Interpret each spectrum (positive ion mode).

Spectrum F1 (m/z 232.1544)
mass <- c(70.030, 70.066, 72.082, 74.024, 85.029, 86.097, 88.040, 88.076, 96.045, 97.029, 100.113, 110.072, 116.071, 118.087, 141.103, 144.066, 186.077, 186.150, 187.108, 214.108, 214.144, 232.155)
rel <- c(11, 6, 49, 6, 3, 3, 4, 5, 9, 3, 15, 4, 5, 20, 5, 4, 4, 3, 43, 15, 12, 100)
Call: Fragments: 118.087 C5H12NO2+, 72.082 C4H10N+. Ion formula C11H22NO4+; adduct and structure open. Retention 5.2 min.

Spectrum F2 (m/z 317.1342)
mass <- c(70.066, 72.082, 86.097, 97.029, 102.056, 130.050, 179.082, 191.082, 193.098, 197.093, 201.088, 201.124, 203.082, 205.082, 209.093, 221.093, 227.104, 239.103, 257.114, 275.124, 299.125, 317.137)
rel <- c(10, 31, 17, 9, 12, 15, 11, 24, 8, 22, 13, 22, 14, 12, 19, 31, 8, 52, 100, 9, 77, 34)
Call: Assigned ions: 299.125 C13H19N2O6+, 257.114 C11H17N2O5+. Ion C13H21N2O7+, likely [M+H]+ of C13H20N2O7; structure open. Retention 5.2 min.

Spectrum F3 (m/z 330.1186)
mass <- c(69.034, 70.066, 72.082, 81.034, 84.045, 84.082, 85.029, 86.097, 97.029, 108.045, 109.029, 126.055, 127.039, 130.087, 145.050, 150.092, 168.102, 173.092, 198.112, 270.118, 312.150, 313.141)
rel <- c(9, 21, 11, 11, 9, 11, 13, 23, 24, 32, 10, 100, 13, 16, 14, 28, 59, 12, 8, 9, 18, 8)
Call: Main product ions: 168.102 C9H14NO2+, 126.055 C6H8NO2+. Ion C14H20NO8+, likely [M+H]+ of C14H19NO8; structure open. Retention 5.2 min.

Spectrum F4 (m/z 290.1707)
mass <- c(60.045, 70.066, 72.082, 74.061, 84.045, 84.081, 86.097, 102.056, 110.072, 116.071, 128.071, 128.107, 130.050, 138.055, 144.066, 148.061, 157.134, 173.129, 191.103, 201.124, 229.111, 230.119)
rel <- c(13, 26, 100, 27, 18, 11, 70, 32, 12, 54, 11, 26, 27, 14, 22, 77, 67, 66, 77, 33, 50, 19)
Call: Assigned ions: 191.103 C7H15N2O4+, 173.129 C8H17N2O2+, 157.134 C8H17N2O+, 148.061 C5H10NO4+, 86.097 C5H12N+, 72.082 C4H10N+. Ion C12H24N3O5+, likely [M+H]+ of C12H23N3O5; structure open. Retention 5.2 min.

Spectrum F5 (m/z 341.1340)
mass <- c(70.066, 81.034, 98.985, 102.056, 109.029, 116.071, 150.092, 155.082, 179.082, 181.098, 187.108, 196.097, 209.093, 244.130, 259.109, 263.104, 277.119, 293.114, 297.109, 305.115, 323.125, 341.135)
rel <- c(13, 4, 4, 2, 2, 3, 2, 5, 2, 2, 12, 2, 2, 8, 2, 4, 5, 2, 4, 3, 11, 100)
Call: Assigned ions: 323.125 C15H19N2O6+, 277.119 C14H17N2O4+, 263.104 C13H15N2O4+, 187.108 C8H15N2O3+, 155.082 C7H11N2O2+, 70.066 C4H8N+. Level 4: C15H20N2O7 | [M+H]+. Retention 5.2 min.

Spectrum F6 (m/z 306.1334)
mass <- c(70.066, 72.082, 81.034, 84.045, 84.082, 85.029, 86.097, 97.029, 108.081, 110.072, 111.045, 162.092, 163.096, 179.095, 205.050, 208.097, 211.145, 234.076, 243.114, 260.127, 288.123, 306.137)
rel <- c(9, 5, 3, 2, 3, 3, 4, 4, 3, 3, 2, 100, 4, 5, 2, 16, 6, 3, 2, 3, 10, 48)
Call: Fragments: 208.097 C11H14NO3+, 162.092 C10H12NO+. Ion formula C16H20NO5+; adduct and structure open. Retention 5.2 min.

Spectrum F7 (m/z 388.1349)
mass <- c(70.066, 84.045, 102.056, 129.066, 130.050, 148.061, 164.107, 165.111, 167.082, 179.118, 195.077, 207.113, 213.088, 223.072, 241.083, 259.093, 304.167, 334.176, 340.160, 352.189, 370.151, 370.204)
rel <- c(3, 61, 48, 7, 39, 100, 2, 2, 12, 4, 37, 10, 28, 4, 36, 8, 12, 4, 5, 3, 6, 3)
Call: Peaks explained: 241.083 C10H13N2O5+, 195.077 C9H11N2O3+, 148.061 C5H10NO4+, 130.050 C5H8NO3+, 102.056 C4H8NO2+, 84.045 C4H6NO+. Ion C15H22N3O9+, likely [M+H]+ of C15H21N3O9; structure open. Retention 5.2 min.
Possible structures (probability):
O=C(O)CCC(NC(=O)C(CCC(=O)O)NC(=O)C1CCC(=O)N1)C(=O)O as [M+H]+ (in silico) 15%
H-Glu-Glu-Glu-OH, NC(CCC(=O)O)C(=O)NC(CCC(=O)O)C(=O)NC(CCC(=O)O)C(=O)O as [M+H-H2O]+ 11%
none of these 74%

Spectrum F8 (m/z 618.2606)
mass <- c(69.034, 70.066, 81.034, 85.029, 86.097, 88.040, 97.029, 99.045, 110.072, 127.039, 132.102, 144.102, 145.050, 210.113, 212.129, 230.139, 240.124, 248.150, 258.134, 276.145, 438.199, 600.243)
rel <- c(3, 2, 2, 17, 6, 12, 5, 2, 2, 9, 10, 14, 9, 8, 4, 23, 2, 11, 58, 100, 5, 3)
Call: Assigned ions: 276.145 C12H22NO6+, 258.134 C12H20NO5+, 230.139 C11H20NO4+, 85.029 C4H5O2+. Ion C24H44NO17+, likely [M+H]+ of C24H43NO17; structure open. Retention 5.2 min.

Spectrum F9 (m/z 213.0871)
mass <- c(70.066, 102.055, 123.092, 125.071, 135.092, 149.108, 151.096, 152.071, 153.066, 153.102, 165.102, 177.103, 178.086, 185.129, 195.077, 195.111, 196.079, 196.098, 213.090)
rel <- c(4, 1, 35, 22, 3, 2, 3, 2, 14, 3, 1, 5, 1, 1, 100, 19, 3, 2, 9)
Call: Main product ions: 195.077 C9H11N2O3+, 153.066 C7H9N2O2+, 125.071 C6H9N2O+, 123.092 C7H11N2+. Ion formula C9H13N2O4+; adduct and structure open. Possibly formed in the source. Retention 5.2 min.

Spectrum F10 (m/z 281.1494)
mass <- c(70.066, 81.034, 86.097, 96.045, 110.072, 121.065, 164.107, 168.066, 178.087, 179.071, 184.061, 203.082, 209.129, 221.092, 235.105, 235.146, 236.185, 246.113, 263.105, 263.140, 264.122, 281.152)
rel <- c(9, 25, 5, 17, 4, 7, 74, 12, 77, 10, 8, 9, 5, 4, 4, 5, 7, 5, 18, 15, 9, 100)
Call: Assigned ions: 263.140 C14H19N2O3+, 178.087 C10H12NO2+, 168.066 C8H10NO3+, 164.107 C10H14NO+, 96.045 C5H6NO+, 81.034 C5H5O+. Ion formula C14H21N2O4+; adduct and structure open. Retention 5.2 min.

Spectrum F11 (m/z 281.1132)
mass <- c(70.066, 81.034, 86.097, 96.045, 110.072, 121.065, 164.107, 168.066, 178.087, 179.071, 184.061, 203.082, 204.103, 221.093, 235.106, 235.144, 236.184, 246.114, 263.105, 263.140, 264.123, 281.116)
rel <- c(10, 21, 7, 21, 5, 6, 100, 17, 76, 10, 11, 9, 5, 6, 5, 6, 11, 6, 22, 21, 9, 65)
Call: Peaks explained: 178.087 C10H12NO2+, 164.107 C10H14NO+. Ion formula C13H17N2O5+; adduct and structure open. Retention 5.2 min.

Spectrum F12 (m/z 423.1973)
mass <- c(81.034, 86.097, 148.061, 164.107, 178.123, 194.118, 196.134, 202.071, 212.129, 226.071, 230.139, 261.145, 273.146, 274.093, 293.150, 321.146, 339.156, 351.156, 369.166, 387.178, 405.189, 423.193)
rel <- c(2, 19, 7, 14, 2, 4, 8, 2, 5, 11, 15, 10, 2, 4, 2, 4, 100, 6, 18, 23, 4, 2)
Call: Fragments: 387.178 C17H27N2O8+, 339.156 C16H23N2O6+, 86.097 C5H12N+. Ion C17H31N2O10+, likely [M+H]+ of C17H30N2O10; structure open. Retention 5.2 min.
Possible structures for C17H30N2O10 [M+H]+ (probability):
CC(C)CC(NCC(=O)C(O)C(O)C(O)CO)C(=O)NC(CCC(=O)O)C(=O)O (in silico) 14%
N-Fructosyl isoleucylglutamate, CCC(C)C(NCC1(O)OCC(O)C(O)C1O)C(=O)NC(CCC(=O)O)C(=O)O 5%
CCC(C)C(NCC(=O)C(O)C(O)C(O)CO)C(=O)NC(CCC(=O)O)C(=O)O (in silico) 3%
none of these 78%

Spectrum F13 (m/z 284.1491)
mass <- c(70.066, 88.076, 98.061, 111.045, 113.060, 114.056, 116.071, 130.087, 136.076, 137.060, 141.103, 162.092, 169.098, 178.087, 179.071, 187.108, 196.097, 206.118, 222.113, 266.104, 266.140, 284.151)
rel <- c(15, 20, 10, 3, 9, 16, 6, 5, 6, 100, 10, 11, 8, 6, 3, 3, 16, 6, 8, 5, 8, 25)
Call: Assigned ions: 137.060 C8H9O2+, 88.076 C4H10NO+. Ion formula C14H22NO5+; adduct and structure open. Retention 5.2 min.

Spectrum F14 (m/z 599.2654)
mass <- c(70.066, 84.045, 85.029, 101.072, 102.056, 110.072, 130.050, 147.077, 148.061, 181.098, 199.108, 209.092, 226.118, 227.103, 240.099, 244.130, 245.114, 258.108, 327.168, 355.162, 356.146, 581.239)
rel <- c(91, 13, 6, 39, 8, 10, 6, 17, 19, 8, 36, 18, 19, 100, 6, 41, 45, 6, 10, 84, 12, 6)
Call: Fragments: 245.114 C10H17N2O5+, 244.130 C10H18N3O4+, 227.103 C10H15N2O4+, 70.066 C4H8N+. Ion C25H39N6O11+, likely [M+H]+ of C25H38N6O11; structure open. Retention 5.2 min.

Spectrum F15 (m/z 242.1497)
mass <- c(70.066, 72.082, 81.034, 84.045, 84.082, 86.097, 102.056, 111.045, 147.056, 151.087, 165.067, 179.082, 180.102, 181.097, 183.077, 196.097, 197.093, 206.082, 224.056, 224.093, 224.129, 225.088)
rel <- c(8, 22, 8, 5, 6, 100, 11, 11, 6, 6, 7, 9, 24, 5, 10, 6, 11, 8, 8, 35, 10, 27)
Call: Ion formula C11H20N3O3+; adduct and structure open. This ion alone may not settle the call. Retention 5.3 min.

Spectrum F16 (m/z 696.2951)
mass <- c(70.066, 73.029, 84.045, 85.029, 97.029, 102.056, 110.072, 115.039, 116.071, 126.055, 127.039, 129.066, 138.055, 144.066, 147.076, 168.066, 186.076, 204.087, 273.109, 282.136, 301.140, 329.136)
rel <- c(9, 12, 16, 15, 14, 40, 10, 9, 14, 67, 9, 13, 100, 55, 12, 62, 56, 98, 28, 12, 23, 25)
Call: Fragments: 204.087 C8H14NO5+, 138.055 C7H8NO2+, 126.055 C6H8NO2+. Ion formula C27H46N5O16+; adduct and structure open. Retention 5.3 min.

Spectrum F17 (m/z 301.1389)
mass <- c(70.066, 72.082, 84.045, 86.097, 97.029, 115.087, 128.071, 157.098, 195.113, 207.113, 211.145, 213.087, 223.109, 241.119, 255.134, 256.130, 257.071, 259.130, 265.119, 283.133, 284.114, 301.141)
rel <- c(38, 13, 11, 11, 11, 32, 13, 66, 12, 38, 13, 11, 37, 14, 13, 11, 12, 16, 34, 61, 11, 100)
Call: Assigned ions: 265.119 C13H17N2O4+, 223.109 C11H15N2O3+, 207.113 C11H15N2O2+, 157.098 C7H13N2O2+, 115.087 C5H11N2O+, 70.066 C4H8N+. Ion formula C13H21N2O6+; adduct and structure open. Class: Carboxylic acids and derivatives. Retention 5.3 min.

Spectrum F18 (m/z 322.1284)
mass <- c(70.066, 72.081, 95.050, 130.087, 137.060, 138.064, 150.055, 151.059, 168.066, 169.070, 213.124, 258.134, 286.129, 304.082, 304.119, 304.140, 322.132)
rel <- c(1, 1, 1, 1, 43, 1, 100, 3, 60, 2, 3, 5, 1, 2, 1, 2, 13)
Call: Peaks explained: 168.066 C8H10NO3+, 150.055 C8H8NO2+, 137.060 C8H9O2+. Ion C16H20NO6+, likely [M+H]+ of C16H19NO6; structure open. Retention 5.3 min.

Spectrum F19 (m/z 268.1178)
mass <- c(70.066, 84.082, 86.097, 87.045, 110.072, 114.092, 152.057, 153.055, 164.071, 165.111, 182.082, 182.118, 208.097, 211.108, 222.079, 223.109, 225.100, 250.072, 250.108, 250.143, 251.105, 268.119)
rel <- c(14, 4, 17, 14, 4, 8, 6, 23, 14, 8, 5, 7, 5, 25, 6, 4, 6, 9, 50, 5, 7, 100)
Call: Fragment formulas: 250.108 C13H16NO4+, 153.055 C8H9O3+. Ion formula C13H18NO5+; adduct and structure open. Retention 5.3 min.

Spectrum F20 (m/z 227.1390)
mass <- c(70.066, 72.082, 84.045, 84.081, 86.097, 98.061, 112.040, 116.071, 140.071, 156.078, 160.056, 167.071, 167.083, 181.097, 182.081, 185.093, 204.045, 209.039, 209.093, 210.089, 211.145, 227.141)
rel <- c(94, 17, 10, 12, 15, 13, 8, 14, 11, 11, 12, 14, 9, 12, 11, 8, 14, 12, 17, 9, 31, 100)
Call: Peaks explained: 167.071 C9H11O3+, 86.097 C5H12N+, 72.082 C4H10N+, 70.066 C4H8N+. Ion formula C11H19N2O3+; adduct and structure open. Retention 5.3 min.

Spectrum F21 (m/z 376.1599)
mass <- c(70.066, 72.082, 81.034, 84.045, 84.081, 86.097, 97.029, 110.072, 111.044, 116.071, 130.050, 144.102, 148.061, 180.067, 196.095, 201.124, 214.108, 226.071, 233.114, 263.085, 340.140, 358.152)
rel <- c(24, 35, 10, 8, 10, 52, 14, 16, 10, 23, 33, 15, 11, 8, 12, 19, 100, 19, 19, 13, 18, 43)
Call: Not annotated. Retention 5.3 min.

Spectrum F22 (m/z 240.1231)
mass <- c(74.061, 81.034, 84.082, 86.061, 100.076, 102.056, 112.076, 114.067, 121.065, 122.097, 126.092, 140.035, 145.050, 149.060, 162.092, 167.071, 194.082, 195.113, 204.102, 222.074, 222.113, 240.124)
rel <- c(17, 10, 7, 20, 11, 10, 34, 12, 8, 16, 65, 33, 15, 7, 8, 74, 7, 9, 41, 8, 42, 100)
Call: Peaks explained: 222.113 C12H16NO3+, 167.071 C9H11O3+, 126.092 C7H12NO+. Ion formula C12H18NO4+; adduct and structure open. Possibly formed in the source. Retention 5.3 min.

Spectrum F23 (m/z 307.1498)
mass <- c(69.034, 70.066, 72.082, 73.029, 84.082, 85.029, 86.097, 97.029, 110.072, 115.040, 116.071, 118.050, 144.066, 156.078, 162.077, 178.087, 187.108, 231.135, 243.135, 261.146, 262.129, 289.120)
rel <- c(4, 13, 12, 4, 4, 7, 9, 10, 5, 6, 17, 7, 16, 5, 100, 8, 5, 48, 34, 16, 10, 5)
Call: Assigned ions: 261.146 C11H21N2O5+, 243.135 C11H19N2O4+, 231.135 C10H19N2O4+, 162.077 C6H12NO4+, 144.066 C6H10NO3+, 116.071 C5H10NO2+. Ion C12H23N2O7+, likely [M+H]+ of C12H22N2O7; structure open. Class: Carboxylic acids and derivatives. Retention 5.3 min.

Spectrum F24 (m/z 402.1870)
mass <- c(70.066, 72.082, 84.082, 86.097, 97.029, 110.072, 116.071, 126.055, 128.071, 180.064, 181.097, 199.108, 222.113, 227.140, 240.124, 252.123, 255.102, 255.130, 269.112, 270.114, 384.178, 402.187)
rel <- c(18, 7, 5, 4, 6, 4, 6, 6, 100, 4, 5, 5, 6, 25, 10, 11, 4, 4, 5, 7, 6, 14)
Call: Tentative composition C17H28N3O8+. This ion alone may not settle the call. Retention 5.3 min.

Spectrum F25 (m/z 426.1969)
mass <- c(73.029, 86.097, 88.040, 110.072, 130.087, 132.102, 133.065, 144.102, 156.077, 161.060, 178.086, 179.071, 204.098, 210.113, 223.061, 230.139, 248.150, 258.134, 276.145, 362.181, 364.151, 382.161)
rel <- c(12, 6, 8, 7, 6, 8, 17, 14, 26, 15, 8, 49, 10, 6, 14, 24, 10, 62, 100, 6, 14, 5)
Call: Ion C17H32NO11+, likely [M+H]+ of C17H31NO11; structure open. Retention 5.3 min.

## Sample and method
Source given for the study: cereal vinegar sediment (food)
MS platform: Q Exactive HF-X
Preparation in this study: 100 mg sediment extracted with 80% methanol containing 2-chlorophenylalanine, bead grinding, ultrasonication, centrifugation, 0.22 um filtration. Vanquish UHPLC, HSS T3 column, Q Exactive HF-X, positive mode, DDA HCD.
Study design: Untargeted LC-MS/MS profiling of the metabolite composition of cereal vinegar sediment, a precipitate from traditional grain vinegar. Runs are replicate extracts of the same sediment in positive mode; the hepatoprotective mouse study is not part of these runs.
Extract: 80% methanol
Material: cereal vinegar sediment
Method: positive mode, HSS T3, Q Exactive HF-X
Title: LC-MS raw data for cereal vinegar sediments
Tags: cereal vinegar sediment, LC-MS
